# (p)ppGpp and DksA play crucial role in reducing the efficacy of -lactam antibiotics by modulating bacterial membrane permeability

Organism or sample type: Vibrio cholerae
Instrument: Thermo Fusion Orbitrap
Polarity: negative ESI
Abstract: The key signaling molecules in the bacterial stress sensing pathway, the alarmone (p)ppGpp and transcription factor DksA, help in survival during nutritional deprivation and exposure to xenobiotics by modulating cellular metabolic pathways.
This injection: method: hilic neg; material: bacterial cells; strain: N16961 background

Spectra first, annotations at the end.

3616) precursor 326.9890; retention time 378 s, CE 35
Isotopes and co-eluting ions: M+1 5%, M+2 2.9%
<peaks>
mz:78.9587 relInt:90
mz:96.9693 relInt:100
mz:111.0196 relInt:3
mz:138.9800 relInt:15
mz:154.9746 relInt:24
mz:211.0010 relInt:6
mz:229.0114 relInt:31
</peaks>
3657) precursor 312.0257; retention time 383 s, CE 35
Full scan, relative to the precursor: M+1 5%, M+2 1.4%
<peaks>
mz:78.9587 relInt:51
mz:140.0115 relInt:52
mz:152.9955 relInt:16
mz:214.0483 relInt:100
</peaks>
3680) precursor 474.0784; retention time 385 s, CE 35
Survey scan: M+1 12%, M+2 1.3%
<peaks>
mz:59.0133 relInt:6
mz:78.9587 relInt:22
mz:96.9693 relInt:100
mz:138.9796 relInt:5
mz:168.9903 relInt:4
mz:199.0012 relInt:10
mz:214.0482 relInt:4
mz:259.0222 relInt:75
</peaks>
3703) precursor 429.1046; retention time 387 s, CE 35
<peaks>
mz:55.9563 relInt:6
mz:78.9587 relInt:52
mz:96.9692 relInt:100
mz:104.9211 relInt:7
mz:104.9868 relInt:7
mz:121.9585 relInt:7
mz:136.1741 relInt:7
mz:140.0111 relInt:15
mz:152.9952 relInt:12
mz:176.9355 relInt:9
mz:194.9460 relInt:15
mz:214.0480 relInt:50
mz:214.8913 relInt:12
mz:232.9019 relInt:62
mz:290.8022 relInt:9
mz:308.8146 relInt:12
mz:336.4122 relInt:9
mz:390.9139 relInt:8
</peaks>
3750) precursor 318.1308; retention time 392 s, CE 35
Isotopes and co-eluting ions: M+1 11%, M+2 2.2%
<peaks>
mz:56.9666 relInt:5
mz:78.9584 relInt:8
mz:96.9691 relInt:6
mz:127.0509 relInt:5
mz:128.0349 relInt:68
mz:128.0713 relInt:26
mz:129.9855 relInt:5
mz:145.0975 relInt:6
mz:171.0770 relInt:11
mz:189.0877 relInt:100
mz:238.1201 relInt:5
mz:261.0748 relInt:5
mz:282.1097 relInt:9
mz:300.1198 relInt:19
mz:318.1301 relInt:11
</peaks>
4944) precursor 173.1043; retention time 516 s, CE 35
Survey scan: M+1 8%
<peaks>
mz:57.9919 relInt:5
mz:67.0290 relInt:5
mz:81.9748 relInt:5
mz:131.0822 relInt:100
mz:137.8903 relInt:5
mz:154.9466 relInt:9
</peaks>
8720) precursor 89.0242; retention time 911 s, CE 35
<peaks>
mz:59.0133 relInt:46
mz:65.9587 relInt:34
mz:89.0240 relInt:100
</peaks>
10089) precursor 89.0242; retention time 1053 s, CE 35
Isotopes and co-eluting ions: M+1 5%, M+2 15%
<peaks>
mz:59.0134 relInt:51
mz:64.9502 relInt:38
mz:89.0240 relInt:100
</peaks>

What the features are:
3616 (326.9890): Composition C5H13O12P2-; not identified further.
3657 (312.0257): Precursor ion composition C5H16NO10P2-; no structure assigned.
3680 (474.0784): Fragment formulas: 259.0222 C6H12O9P-, 96.9693 H2O4P-, 78.9587 O3P-. Formula only (level 4): ion C11H26NO15P2-; adduct uncertain.
3703 (429.1046): Composition C10H27N2O12P2-; not identified further. Class: Glycerophospholipids. This ion alone may not settle the call.
3750 (318.1308): Fragments: 189.0877 C7H13N2O4-, 128.0713 C6H10NO2-, 128.0349 C5H6NO3-. Composition C12H20N3O7-; not identified further. Confidence 1.00.
4944 (173.1043): Fragment formulas: 131.0822 C5H11N2O2-, 67.0290 C3H3N2-. Likely formula C6H14N4O2 ([M-H]-, ion C6H13N4O2-). Class: Carboxylic acids and derivatives. Confidence 0.99.
Structure candidates for C6H14N4O2 [M-H]-, most likely first: Arginine, NC(N)=NCCCC(N)C(=O)O (0.47) | not listed (0.53)
8720 (89.0242): Composition C3H5O3-; not identified further. May be an in-source fragment.
10089 (89.0242): Composition C3H5O3-; not identified further. May be an in-source fragment.
